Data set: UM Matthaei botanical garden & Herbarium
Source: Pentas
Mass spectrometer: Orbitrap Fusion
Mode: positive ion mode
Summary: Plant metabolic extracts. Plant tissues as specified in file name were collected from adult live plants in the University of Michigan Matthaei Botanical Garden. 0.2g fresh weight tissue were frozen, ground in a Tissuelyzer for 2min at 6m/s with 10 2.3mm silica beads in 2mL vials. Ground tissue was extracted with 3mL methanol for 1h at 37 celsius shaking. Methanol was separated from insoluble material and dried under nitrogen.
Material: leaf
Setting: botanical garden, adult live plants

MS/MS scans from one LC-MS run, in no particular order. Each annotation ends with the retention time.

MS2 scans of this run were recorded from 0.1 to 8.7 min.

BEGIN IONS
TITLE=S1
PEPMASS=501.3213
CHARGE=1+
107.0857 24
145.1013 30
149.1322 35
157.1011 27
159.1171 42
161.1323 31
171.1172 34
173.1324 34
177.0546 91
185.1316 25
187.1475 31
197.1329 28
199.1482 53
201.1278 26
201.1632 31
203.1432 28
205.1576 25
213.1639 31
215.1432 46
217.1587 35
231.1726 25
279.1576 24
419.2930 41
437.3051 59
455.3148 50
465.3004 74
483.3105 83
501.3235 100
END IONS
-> Ion formula C30H45O6+; adduct and structure open. Estimated probability 1.00. RT 257 s.
Annotated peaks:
- 501.3235 C30H45O6+ (precursor)
- 483.3105 C30H43O5+ (H2O lost)
- 465.3004 C30H41O4+ (2 H2O lost)
- 455.3148 C29H43O4+ (CH2O2 lost)
- 437.3051 C29H41O3+ (CH2O2 + H2O lost)
- 419.2930 C29H39O2+ (CH6O4 lost)
- 217.1587 C15H21O+
- 215.1432 C15H19O+
- 213.1639 C16H21+
- 203.1432 C14H19O+
- 201.1632 C15H21+
- 201.1278 C14H17O+
- 199.1482 C15H19+
- 197.1329 C15H17+
- 187.1475 C14H19+
- 177.0546 C10H9O3+
- 173.1324 C13H17+
- 171.1172 C13H15+
- 161.1323 C12H17+
- 159.1171 C12H15+
- 157.1011 C12H13+
- 149.1322 C11H17+
- 145.1013 C11H13+
- 107.0857 C8H11+

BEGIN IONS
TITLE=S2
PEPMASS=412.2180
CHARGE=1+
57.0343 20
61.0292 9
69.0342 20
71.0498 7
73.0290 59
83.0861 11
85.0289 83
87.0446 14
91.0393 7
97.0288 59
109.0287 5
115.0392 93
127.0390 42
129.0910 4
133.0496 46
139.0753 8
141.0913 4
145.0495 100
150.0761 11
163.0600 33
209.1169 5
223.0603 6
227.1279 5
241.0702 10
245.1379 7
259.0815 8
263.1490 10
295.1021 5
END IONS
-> [M+NH4]+ of 3-Hexenylvicianoside (C17H30O10); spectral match. CCC=CCCOC1OC(COC2OCC(O)C(O)C2O)C(O)C(O)C1O No standard was run, so an isomer is possible. Compound class: Lipids and lipid-like molecules > Fatty Acyls. RT 256 s.
Annotated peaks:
- 295.1021 C11H19O9+ (C6H15NO lost)
- 263.1490 C12H23O6+ (C5H11NO4 lost)
- 245.1379 C12H21O5+ (C5H13NO5 lost)
- 223.0603 C11H11O5+ (C6H23NO5 lost)
- 209.1169 C12H17O3+
- 163.0600 C6H11O5+
- 150.0761 C5H12NO4+
- 145.0495 C6H9O4+
- 141.0913 C8H13O2+
- 139.0753 C8H11O2+
- 133.0496 C5H9O4+
- 129.0910 C7H13O2+
- 127.0390 C6H7O3+
- 115.0392 C5H7O3+
- 109.0287 C6H5O2+
- 97.0288 C5H5O2+
- 91.0393 C3H7O3+
- 85.0289 C4H5O2+
- 83.0861 C6H11+
- 73.0290 C3H5O2+
- 71.0498 C4H7O+
- 69.0342 C4H5O+
- 61.0292 C2H5O2+
- 57.0343 C3H5O+

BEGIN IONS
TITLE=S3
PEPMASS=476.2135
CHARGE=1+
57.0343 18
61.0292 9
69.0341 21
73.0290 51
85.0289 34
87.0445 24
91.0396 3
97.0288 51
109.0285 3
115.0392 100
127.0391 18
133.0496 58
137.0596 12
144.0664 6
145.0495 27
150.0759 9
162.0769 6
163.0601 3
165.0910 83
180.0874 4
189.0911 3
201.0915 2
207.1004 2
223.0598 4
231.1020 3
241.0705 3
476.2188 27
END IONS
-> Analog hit: a known compound | CC(C)=CCc1cc(OC2OC(COC3OCC(O)(CO)C3O)C(O)C(O)C2O)ccc1O | [M+NH4]+ | delta -14.0157 | -CH2. That gives C21H30O11 ([M+NH4]+). The scaffold is a hypothesis. RT 290 s.
Annotated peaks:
- 476.2188 C21H34NO11+ (precursor)
- 241.0705 C11H13O6+
- 231.1020 C14H15O3+
- 223.0598 C11H11O5+
- 189.0911 C12H13O2+
- 180.0874 C6H14NO5+
- 165.0910 C10H13O2+
- 163.0601 C6H11O5+
- 150.0759 C5H12NO4+
- 145.0495 C6H9O4+
- 133.0496 C5H9O4+
- 127.0391 C6H7O3+
- 115.0392 C5H7O3+
- 109.0285 C6H5O2+
- 97.0288 C5H5O2+
- 87.0445 C4H7O2+
- 85.0289 C4H5O2+
- 73.0290 C3H5O2+
- 69.0341 C4H5O+
- 61.0292 C2H5O2+
- 57.0343 C3H5O+

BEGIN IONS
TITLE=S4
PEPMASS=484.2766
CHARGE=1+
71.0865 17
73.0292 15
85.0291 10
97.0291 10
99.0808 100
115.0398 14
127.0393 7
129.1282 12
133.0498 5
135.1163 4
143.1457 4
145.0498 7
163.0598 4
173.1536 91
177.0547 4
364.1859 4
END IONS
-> Ion C21H42NO11+, likely [M+NH4]+ of C21H38O11; structure open. Likely class: Fatty Acyls. Estimated probability 0.97. RT 307 s.
Annotated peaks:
- 177.0547 C10H9O3+
- 173.1536 C10H21O2+
- 163.0598 C6H11O5+
- 145.0498 C6H9O4+
- 133.0498 C5H9O4+
- 129.1282 C8H17O+
- 127.0393 C6H7O3+
- 115.0398 C5H7O3+
- 99.0808 C6H11O+
- 97.0291 C5H5O2+
- 85.0291 C4H5O2+
- 73.0292 C3H5O2+
- 71.0865 C5H11+

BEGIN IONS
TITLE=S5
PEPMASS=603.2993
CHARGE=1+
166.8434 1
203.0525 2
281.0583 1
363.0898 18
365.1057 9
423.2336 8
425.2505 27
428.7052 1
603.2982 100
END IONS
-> Ion C27H48NaO13+, likely [M+Na]+ of C27H48O13; structure open. Estimated probability 0.99. RT 271 s.
Annotated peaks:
- 603.2982 C27H48NaO13+ (precursor)
- 425.2505 C21H38NaO7+ (C6H10O6 lost)
- 365.1057 C12H22NaO11+
- 363.0898 C12H20NaO11+
- 203.0525 C6H12NaO6+

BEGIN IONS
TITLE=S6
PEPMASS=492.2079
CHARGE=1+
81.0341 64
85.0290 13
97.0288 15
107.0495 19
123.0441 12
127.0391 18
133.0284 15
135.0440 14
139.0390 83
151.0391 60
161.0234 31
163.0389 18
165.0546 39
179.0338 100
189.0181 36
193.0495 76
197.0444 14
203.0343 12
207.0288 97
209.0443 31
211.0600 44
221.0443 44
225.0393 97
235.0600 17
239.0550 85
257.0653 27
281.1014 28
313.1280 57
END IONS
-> Ion C21H34NO12+, likely [M+NH4]+ of C21H30O12; structure open. Estimated probability 0.99. RT 283 s.
Annotated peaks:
- 313.1280 C15H21O7+ (C6H13NO5 lost)
- 281.1014 C14H17O6+
- 257.0653 C11H13O7+
- 239.0550 C11H11O6+
- 235.0600 C12H11O5+
- 225.0393 C10H9O6+
- 221.0443 C11H9O5+
- 211.0600 C10H11O5+
- 209.0443 C10H9O5+
- 207.0288 C10H7O5+
- 203.0343 C11H7O4+
- 197.0444 C9H9O5+
- 193.0495 C10H9O4+
- 179.0338 C9H7O4+
- 165.0546 C9H9O3+
- 163.0389 C9H7O3+
- 161.0234 C9H5O3+
- 151.0391 C8H7O3+
- 139.0390 C7H7O3+
- 135.0440 C8H7O2+
- 133.0284 C8H5O2+
- 127.0391 C6H7O3+
- 123.0441 C7H7O2+
- 107.0495 C7H7O+
- 97.0288 C5H5O2+
- 85.0290 C4H5O2+
- 81.0341 C5H5O+

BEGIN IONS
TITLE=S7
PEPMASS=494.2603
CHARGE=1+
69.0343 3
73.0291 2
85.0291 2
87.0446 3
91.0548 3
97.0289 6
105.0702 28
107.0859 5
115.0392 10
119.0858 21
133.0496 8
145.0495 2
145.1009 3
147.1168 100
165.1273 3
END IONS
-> Ion C22H40NO11+, likely [M+NH4]+ of C22H36O11; structure open. Estimated probability 0.99. RT 270 s.
Annotated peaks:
- 147.1168 C11H15+
- 133.0496 C5H9O4+
- 119.0858 C9H11+
- 115.0392 C5H7O3+
- 107.0859 C8H11+
- 105.0702 C8H9+
- 97.0289 C5H5O2+

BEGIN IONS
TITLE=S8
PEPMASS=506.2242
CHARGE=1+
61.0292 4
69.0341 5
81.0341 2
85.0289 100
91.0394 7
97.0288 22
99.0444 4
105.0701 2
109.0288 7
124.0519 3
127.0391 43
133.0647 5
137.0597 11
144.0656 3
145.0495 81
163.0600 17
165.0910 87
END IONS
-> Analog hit: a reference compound | C=CCc1ccc(OC2OC(COC3OC(CO)C(O)C(O)C3O)C(O)C(O)C2O)c(O)c1 | [M+NH4]+ | delta +14.0157 | +CH2. So [M+NH4]+ of C22H32O12. Suggests one more CH2 (methylated form or homolog). The formula is firmer than the structure. RT 272 s.
Annotated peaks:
- 165.0910 C10H13O2+
- 163.0600 C6H11O5+
- 145.0495 C6H9O4+
- 137.0597 C8H9O2+
- 133.0647 C9H9O+
- 127.0391 C6H7O3+
- 109.0288 C6H5O2+
- 105.0701 C8H9+
- 99.0444 C5H7O2+
- 97.0288 C5H5O2+
- 91.0394 C3H7O3+
- 85.0289 C4H5O2+
- 81.0341 C5H5O+
- 69.0341 C4H5O+
- 61.0292 C2H5O2+

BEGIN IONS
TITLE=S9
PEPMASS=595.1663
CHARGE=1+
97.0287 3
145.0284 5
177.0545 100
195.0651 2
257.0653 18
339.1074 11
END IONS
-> Ion formula C27H31O15+; adduct and structure open. Estimated probability 0.99. RT 280 s.
Annotated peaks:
- 339.1074 C16H19O8+
- 257.0653 C11H13O7+
- 177.0545 C10H9O3+
- 145.0284 C9H5O2+

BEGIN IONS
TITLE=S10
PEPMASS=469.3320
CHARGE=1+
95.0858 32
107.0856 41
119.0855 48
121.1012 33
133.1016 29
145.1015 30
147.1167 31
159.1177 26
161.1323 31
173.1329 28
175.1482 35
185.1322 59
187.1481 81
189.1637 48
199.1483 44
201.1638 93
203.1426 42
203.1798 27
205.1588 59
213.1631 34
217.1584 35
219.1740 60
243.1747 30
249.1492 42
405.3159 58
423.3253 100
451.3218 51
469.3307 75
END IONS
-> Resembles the [M+H]+ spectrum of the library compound (C=C(C)C1CCC2(C(=O)O)CCC3(C)C(CCC4C5(C)CCC(=O)C(C)(C)C5C(O)CC43C)C12, m/z 471.3469); the precursor differs by -H2. So [M+H]+ of C30H44O4. The link is tentative. RT 305 s.
Annotated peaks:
- 469.3307 C30H45O4+ (precursor)
- 451.3218 C30H43O3+ (H2O lost)
- 405.3159 C29H41O+ (CH2O2 + H2O lost)
- 219.1740 C15H23O+
- 217.1584 C15H21O+
- 213.1631 C16H21+
- 205.1588 C14H21O+
- 203.1798 C15H23+
- 203.1426 C14H19O+
- 201.1638 C15H21+
- 199.1483 C15H19+
- 189.1637 C14H21+
- 187.1481 C14H19+
- 185.1322 C14H17+
- 175.1482 C13H19+
- 173.1329 C13H17+
- 161.1323 C12H17+
- 159.1177 C12H15+
- 147.1167 C11H15+
- 145.1015 C11H13+
- 133.1016 C10H13+
- 121.1012 C9H13+
- 119.0855 C9H11+
- 107.0856 C8H11+
- 95.0858 C7H11+

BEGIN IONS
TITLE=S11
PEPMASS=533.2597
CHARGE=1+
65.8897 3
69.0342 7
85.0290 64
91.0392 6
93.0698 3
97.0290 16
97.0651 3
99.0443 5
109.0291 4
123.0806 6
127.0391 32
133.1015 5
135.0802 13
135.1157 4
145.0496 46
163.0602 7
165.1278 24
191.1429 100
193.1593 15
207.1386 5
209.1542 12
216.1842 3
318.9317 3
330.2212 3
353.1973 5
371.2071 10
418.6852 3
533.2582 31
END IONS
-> Ion formula C25H41O12+; adduct and structure open. Estimated probability 0.98. RT 320 s.
Annotated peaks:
- 533.2582 C25H41O12+ (precursor)
- 371.2071 C19H31O7+ (C6H10O5 lost)
- 353.1973 C19H29O6+ (C6H12O6 lost)
- 209.1542 C13H21O2+
- 207.1386 C13H19O2+
- 193.1593 C13H21O+
- 191.1429 C13H19O+
- 165.1278 C11H17O+
- 163.0602 C6H11O5+
- 145.0496 C6H9O4+
- 135.0802 C9H11O+
- 133.1015 C10H13+
- 127.0391 C6H7O3+
- 123.0806 C8H11O+
- 109.0291 C6H5O2+
- 99.0443 C5H7O2+
- 97.0290 C5H5O2+
- 91.0392 C3H7O3+
- 85.0290 C4H5O2+
- 69.0342 C4H5O+

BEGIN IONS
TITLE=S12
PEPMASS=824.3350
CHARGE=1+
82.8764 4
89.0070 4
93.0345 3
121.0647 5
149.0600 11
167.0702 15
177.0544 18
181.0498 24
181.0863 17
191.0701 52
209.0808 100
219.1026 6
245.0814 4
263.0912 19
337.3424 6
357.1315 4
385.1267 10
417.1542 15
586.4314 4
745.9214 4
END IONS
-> Ion C39H54NO18+, likely [M+NH4]+ of C39H50O18; structure open. Likely class: Lignan glycosides. Estimated probability 0.97. RT 300 s.
Chance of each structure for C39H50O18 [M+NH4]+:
- COc1cc(C2OCC3C(c4cc(OC)c(OC(CO)C(O)c5cc(OC)c(OC6OC(CO)C(O)C(O)C6O)c(OC)c5)c(OC)c4)OCC23)cc(OC)c1O (0.09)
- COc1cc(C(O)C(CO)Oc2c(OC)cc(C3OCC4C(c5cc(OC)c(OC6OC(CO)C(O)C(O)C6O)c(OC)c5)OCC34)cc2OC)cc(OC)c1O (0.07)
- other (0.84)
Annotated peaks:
- 417.1542 C22H25O8+
- 385.1267 C21H21O7+
- 263.0912 C14H15O5+
- 219.1026 C13H15O3+
- 209.0808 C11H13O4+
- 191.0701 C11H11O3+
- 181.0863 C10H13O3+
- 181.0498 C9H9O4+
- 177.0544 C10H9O3+
- 167.0702 C9H11O3+
- 149.0600 C9H9O2+
- 121.0647 C8H9O+
